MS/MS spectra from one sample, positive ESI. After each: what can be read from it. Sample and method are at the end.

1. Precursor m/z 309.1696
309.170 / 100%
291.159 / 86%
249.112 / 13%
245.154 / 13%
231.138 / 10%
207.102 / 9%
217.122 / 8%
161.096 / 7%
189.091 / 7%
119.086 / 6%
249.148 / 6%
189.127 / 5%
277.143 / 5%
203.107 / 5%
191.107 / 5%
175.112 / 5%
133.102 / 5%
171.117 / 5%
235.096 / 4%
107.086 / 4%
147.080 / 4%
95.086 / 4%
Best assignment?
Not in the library, but it fragments like 14-Hydroxy-Parthenolide (C=C1C(=O)OC2C1CCC(CO)=CCCC1(C)OC21) offset by +44.0262 = +C2H4O. Formula C17H24O5, [M+H]+. The formula is firmer than the structure. Elutes at 9.1 min.
Peaks: m/z 309.170 precursor | m/z 291.159 C17H23O4+ (H2O lost) | m/z 249.148 C15H21O3+ (C2H4O2 lost) | m/z 245.154 C16H21O2+ (CH2O2 + H2O lost) | m/z 231.138 C15H19O2+ (C2H6O3 lost) | m/z 217.122 C14H17O2+ (C3H8O3 lost) | m/z 207.102 C12H15O3+ (C5H10O2 lost) | m/z 203.107 C13H15O2+ (C4H10O3 lost) | m/z 191.107 C12H15O2+ (C5H10O3 lost) | m/z 189.127 C13H17O+ (C4H8O4 lost) | m/z 189.091 C12H13O2+ (C5H12O3 lost) | m/z 175.112 C12H15O+ (C5H10O4 lost) | m/z 171.117 C13H15+ (C4H10O5 lost) | m/z 161.096 C11H13O+ (C6H12O4 lost) | m/z 147.080 C10H11O+ (C7H14O4 lost) | m/z 133.102 C10H13+ (C7H12O5 lost) | m/z 119.086 C9H11+ (C8H14O5 lost) | m/z 107.086 C8H11+

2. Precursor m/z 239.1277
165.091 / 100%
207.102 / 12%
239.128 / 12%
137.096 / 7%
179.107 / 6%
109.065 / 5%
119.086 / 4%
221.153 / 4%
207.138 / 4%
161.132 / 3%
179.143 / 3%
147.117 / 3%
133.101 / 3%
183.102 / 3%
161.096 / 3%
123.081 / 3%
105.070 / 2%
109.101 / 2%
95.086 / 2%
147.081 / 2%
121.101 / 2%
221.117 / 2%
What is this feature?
Likely formula C13H18O4 ([M+H]+, ion C13H19O4+). Elutes at 9.1 min.
Peaks: m/z 239.128 precursor | m/z 207.102 C12H15O3+ (CH4O lost) | m/z 179.107 C11H15O2+ (C2H4O2 lost) | m/z 165.091 C10H13O2+ (C3H6O2 lost) | m/z 137.096 C9H13O+ (C4H6O3 lost) | m/z 119.086 C9H11+ (C4H8O4 lost) | m/z 109.065 C7H9O+ (C6H10O3 lost)

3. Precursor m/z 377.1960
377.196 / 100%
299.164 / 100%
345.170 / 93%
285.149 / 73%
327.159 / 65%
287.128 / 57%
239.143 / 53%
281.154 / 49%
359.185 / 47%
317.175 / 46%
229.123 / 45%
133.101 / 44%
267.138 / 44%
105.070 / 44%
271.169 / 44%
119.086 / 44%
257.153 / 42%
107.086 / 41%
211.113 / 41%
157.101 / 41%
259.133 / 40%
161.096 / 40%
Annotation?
The ion is C21H29O6+. Class: Prenol lipids. Elutes at 9.2 min.
Peaks: m/z 377.196 precursor | m/z 359.185 C21H27O5+ (H2O lost) | m/z 345.170 C20H25O5+ (CH4O lost) | m/z 327.159 C20H23O4+ (CH6O2 lost) | m/z 317.175 C19H25O4+ (C2H4O2 lost) | m/z 299.164 C19H23O3+ (C2H6O3 lost) | m/z 287.128 C17H19O4+ (C4H10O2 lost) | m/z 285.149 C18H21O3+ (C3H8O3 lost) | m/z 281.154 C19H21O2+ (C2H8O4 lost) | m/z 271.169 C18H23O2+ (C3H6O4 lost) | m/z 267.138 C18H19O2+ (C3H10O4 lost) | m/z 259.133 C16H19O3+ (C5H10O3 lost) | m/z 257.153 C17H21O2+ (C4H8O4 lost) | m/z 239.143 C17H19O+ (C4H10O5 lost) | m/z 229.123 C15H17O2+ (C6H12O4 lost) | m/z 211.113 C15H15O+ (C6H14O5 lost) | m/z 161.096 C11H13O+ | m/z 157.101 C12H13+ | m/z 133.101 C10H13+ | m/z 119.086 C9H11+ | m/z 107.086 C8H11+ | m/z 105.070 C8H9+

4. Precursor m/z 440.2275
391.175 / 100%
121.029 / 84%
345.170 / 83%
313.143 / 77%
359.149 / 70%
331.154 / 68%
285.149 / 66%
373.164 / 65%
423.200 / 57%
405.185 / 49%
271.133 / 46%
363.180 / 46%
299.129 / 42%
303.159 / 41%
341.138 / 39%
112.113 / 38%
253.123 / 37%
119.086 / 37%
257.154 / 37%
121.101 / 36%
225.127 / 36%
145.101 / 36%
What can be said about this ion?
The ion is C22H34NO8+. Elutes at 9.2 min.
Peaks: m/z 391.175 C21H27O7+ (CH7NO lost) | m/z 373.164 C21H25O6+ (CH9NO2 lost) | m/z 363.180 C20H27O6+ (C2H7NO2 lost) | m/z 359.149 C20H23O6+ (C2H11NO2 lost) | m/z 345.170 C20H25O5+ (C2H9NO3 lost) | m/z 341.138 C20H21O5+ (C2H13NO3 lost) | m/z 331.154 C19H23O5+ (C3H11NO3 lost) | m/z 313.143 C19H21O4+ (C3H13NO4 lost) | m/z 303.159 C18H23O4+ (C4H11NO4 lost) | m/z 257.154 C17H21O2+ (C5H13NO6 lost) | m/z 225.127 C16H17O+ | m/z 145.101 C11H13+ | m/z 121.101 C9H13+ | m/z 121.029 C7H5O2+ | m/z 119.086 C9H11+

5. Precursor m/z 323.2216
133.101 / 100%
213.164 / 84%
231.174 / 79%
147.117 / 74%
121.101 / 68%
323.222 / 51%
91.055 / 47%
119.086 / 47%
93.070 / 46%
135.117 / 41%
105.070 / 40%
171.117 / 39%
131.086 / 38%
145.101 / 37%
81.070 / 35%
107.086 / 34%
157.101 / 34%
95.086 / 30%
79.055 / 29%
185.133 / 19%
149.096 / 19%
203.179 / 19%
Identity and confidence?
Level 3: related to the [M+H]+ ion of Dehydroepiandrosterone, CC12CCC3C(CC=C4CC(O)CCC43C)C1CCC2=O, with +H2O2 (+34.0055 Da). That gives C19H30O4 ([M+H]+). The link is tentative. Elutes at 9.2 min.
Peaks: m/z 323.222 precursor | m/z 231.174 C16H23O+ (C3H8O3 lost) | m/z 213.164 C16H21+ (C3H10O4 lost) | m/z 171.117 C13H15+ (C6H16O4 lost) | m/z 157.101 C12H13+ (C7H18O4 lost) | m/z 147.117 C11H15+ (C8H16O4 lost) | m/z 145.101 C11H13+ (C8H18O4 lost) | m/z 135.117 C10H15+ (C9H16O4 lost) | m/z 133.101 C10H13+ (C9H18O4 lost) | m/z 131.086 C10H11+ (C9H20O4 lost) | m/z 121.101 C9H13+ | m/z 119.086 C9H11+ | m/z 107.086 C8H11+ | m/z 105.070 C8H9+ | m/z 95.086 C7H11+ | m/z 93.070 C7H9+ | m/z 91.055 C7H7+ | m/z 81.070 C6H9+ | m/z 79.055 C6H7+

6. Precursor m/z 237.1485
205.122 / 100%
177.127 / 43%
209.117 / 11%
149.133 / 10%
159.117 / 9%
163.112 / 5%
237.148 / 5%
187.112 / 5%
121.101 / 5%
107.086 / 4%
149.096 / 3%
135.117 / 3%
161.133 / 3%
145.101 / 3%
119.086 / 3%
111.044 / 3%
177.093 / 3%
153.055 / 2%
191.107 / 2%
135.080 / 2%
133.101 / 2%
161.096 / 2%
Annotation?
Likely formula C14H20O3 ([M+H]+, ion C14H21O3+). Elutes at 9.2 min.
Peaks: m/z 237.148 precursor | m/z 209.117 C12H17O3+ (C2H4 lost) | m/z 205.122 C13H17O2+ (CH4O lost) | m/z 187.112 C13H15O+ (CH6O2 lost) | m/z 177.127 C12H17O+ (C2H4O2 lost) | m/z 163.112 C11H15O+ (C3H6O2 lost) | m/z 159.117 C12H15+ (C2H6O3 lost) | m/z 149.133 C11H17+ (C3H4O3 lost) | m/z 121.101 C9H13+ (C5H8O3 lost)

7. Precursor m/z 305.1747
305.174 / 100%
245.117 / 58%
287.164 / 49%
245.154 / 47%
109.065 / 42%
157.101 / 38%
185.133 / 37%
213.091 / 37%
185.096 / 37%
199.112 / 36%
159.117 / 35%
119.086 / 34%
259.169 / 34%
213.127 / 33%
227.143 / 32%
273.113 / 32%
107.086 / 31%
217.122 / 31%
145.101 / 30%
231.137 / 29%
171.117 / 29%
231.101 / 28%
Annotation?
The ion is C18H25O4+. Elutes at 9.2 min.
Peaks: m/z 305.174 precursor | m/z 287.164 C18H23O3+ (H2O lost) | m/z 245.154 C16H21O2+ (C2H4O2 lost) | m/z 245.117 C15H17O3+ (C3H8O lost) | m/z 231.101 C14H15O3+ (C4H10O lost) | m/z 227.143 C16H19O+ (C2H6O3 lost) | m/z 217.122 C14H17O2+ (C4H8O2 lost) | m/z 213.127 C15H17O+ (C3H8O3 lost) | m/z 199.112 C14H15O+ (C4H10O3 lost) | m/z 185.133 C14H17+ (C4H8O4 lost) | m/z 185.096 C13H13O+ (C5H12O3 lost) | m/z 171.117 C13H15+ (C5H10O4 lost) | m/z 159.117 C12H15+ (C6H10O4 lost) | m/z 157.101 C12H13+ (C6H12O4 lost) | m/z 145.101 C11H13+ (C7H12O4 lost) | m/z 119.086 C9H11+ (C9H14O4 lost) | m/z 109.065 C7H9O+ (C11H16O3 lost) | m/z 107.086 C8H11+ (C10H14O4 lost)

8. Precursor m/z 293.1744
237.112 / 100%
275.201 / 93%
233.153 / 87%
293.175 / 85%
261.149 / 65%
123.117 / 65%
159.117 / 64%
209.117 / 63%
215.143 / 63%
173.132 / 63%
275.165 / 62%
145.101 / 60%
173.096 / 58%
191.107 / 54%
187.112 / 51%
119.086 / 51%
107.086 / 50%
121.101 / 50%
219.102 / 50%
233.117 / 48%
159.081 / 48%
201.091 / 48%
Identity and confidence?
The ion is C17H25O4+. Elutes at 9.2 min.
Peaks: m/z 293.175 precursor | m/z 275.165 C17H23O3+ (H2O lost) | m/z 261.149 C16H21O3+ (CH4O lost) | m/z 237.112 C13H17O4+ (C4H8 lost) | m/z 233.153 C15H21O2+ (C2H4O2 lost) | m/z 233.117 C14H17O3+ (C3H8O lost) | m/z 219.102 C13H15O3+ (C4H10O lost) | m/z 215.143 C15H19O+ (C2H6O3 lost) | m/z 209.117 C12H17O3+ (C5H8O lost) | m/z 191.107 C12H15O2+ (C5H10O2 lost) | m/z 187.112 C13H15O+ (C4H10O3 lost) | m/z 173.132 C13H17+ (C4H8O4 lost) | m/z 173.096 C12H13O+ (C5H12O3 lost) | m/z 159.117 C12H15+ (C5H10O4 lost) | m/z 159.081 C11H11O+ (C6H14O3 lost) | m/z 145.101 C11H13+ (C6H12O4 lost) | m/z 123.117 C9H15+ (C8H10O4 lost) | m/z 121.101 C9H13+ (C8H12O4 lost) | m/z 119.086 C9H11+ (C8H14O4 lost) | m/z 107.086 C8H11+ (C9H14O4 lost)

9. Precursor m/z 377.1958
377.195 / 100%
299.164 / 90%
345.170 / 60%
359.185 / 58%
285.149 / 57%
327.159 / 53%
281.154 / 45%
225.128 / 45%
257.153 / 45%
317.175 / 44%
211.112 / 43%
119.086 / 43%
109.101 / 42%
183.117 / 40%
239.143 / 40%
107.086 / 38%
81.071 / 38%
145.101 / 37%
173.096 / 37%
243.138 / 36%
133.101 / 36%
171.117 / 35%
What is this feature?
Likely formula C21H28O6 ([M+H]+, ion C21H29O6+). Elutes at 9.3 min.
Peaks: m/z 377.195 precursor | m/z 359.185 C21H27O5+ (H2O lost) | m/z 345.170 C20H25O5+ (CH4O lost) | m/z 327.159 C20H23O4+ (CH6O2 lost) | m/z 317.175 C19H25O4+ (C2H4O2 lost) | m/z 299.164 C19H23O3+ (C2H6O3 lost) | m/z 285.149 C18H21O3+ (C3H8O3 lost) | m/z 281.154 C19H21O2+ (C2H8O4 lost) | m/z 257.153 C17H21O2+ (C4H8O4 lost) | m/z 243.138 C16H19O2+ (C5H10O4 lost) | m/z 239.143 C17H19O+ (C4H10O5 lost) | m/z 225.128 C16H17O+ (C5H12O5 lost) | m/z 211.112 C15H15O+ (C6H14O5 lost) | m/z 183.117 C14H15+ (C7H14O6 lost) | m/z 173.096 C12H13O+ | m/z 171.117 C13H15+ | m/z 145.101 C11H13+ | m/z 133.101 C10H13+ | m/z 119.086 C9H11+ | m/z 109.101 C8H13+ | m/z 107.086 C8H11+ | m/z 81.071 C6H9+

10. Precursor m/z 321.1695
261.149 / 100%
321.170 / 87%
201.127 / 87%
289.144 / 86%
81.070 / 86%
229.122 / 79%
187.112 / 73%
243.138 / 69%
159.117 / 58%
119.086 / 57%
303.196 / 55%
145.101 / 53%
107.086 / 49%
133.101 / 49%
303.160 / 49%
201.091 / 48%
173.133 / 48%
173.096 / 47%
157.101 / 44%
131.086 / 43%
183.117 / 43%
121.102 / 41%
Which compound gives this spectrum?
The ion is C18H25O5+. Elutes at 9.3 min.
Peaks: m/z 321.170 precursor | m/z 303.160 C18H23O4+ (H2O lost) | m/z 289.144 C17H21O4+ (CH4O lost) | m/z 261.149 C16H21O3+ (C2H4O2 lost) | m/z 243.138 C16H19O2+ (C2H6O3 lost) | m/z 229.122 C15H17O2+ (C3H8O3 lost) | m/z 201.127 C14H17O+ (C4H8O4 lost) | m/z 201.091 C13H13O2+ (C5H12O3 lost) | m/z 187.112 C13H15O+ (C5H10O4 lost) | m/z 183.117 C14H15+ (C4H10O5 lost) | m/z 173.133 C13H17+ (C5H8O5 lost) | m/z 173.096 C12H13O+ (C6H12O4 lost) | m/z 159.117 C12H15+ (C6H10O5 lost) | m/z 157.101 C12H13+ (C6H12O5 lost) | m/z 145.101 C11H13+ (C7H12O5 lost) | m/z 133.101 C10H13+ (C8H12O5 lost) | m/z 131.086 C10H11+ (C8H14O5 lost) | m/z 121.102 C9H13+ | m/z 119.086 C9H11+ | m/z 107.086 C8H11+ | m/z 81.070 C6H9+

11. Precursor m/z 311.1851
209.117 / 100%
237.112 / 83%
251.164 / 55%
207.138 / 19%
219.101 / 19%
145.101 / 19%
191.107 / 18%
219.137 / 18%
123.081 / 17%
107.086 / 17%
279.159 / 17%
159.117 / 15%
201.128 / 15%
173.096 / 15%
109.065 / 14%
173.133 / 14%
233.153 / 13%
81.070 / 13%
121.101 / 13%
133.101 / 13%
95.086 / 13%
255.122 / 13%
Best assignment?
The ion is C17H27O5+. Elutes at 9.3 min.
Peaks: m/z 279.159 C16H23O4+ (CH4O lost) | m/z 251.164 C15H23O3+ (C2H4O2 lost) | m/z 237.112 C13H17O4+ (C4H10O lost) | m/z 233.153 C15H21O2+ (C2H6O3 lost) | m/z 209.117 C12H17O3+ (C5H10O2 lost) | m/z 207.138 C13H19O2+ (C4H8O3 lost) | m/z 201.128 C14H17O+ (C3H10O4 lost) | m/z 191.107 C12H15O2+ (C5H12O3 lost) | m/z 173.133 C13H17+ (C4H10O5 lost) | m/z 159.117 C12H15+ (C5H12O5 lost) | m/z 145.101 C11H13+ (C6H14O5 lost) | m/z 133.101 C10H13+ (C7H14O5 lost) | m/z 123.081 C8H11O+ (C9H16O4 lost) | m/z 121.101 C9H13+ (C8H14O5 lost) | m/z 109.065 C7H9O+ | m/z 107.086 C8H11+ | m/z 95.086 C7H11+ | m/z 81.070 C6H9+

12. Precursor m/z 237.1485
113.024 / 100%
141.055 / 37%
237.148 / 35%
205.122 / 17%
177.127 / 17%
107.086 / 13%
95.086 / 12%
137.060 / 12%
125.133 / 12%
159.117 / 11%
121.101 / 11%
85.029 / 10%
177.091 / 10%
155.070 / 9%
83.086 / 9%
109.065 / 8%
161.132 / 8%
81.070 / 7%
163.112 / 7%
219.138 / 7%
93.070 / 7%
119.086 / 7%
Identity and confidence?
The ion is C14H21O3+. Elutes at 9.3 min.
Peaks: m/z 237.148 precursor | m/z 219.138 C14H19O2+ (H2O lost) | m/z 205.122 C13H17O2+ (CH4O lost) | m/z 177.127 C12H17O+ (C2H4O2 lost) | m/z 177.091 C11H13O2+ (C3H8O lost) | m/z 163.112 C11H15O+ (C3H6O2 lost) | m/z 161.132 C12H17+ (C2H4O3 lost) | m/z 159.117 C12H15+ (C2H6O3 lost) | m/z 155.070 C8H11O3+ (C6H10 lost) | m/z 141.055 C7H9O3+ (C7H12 lost) | m/z 137.060 C8H9O2+ (C6H12O lost) | m/z 125.133 C9H17+ (C5H4O3 lost) | m/z 121.101 C9H13+ (C5H8O3 lost) | m/z 119.086 C9H11+ (C5H10O3 lost) | m/z 113.024 C5H5O3+ (C9H16 lost) | m/z 109.065 C7H9O+ (C7H12O2 lost) | m/z 107.086 C8H11+ (C6H10O3 lost) | m/z 95.086 C7H11+ (C7H10O3 lost) | m/z 93.070 C7H9+ (C7H12O3 lost) | m/z 85.029 C4H5O2+ (C10H16O lost) | m/z 83.086 C6H11+ (C8H10O3 lost) | m/z 81.070 C6H9+ (C8H12O3 lost)

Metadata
Source given for the study: environmental samples
Instrument: Q Exactive
Preparation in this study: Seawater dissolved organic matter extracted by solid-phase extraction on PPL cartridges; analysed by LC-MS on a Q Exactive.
This injection: material: seawater dissolved organic matter; extract: solid-phase extraction, PPL cartridge; setting: California Current Ecosystem, open ocean
Data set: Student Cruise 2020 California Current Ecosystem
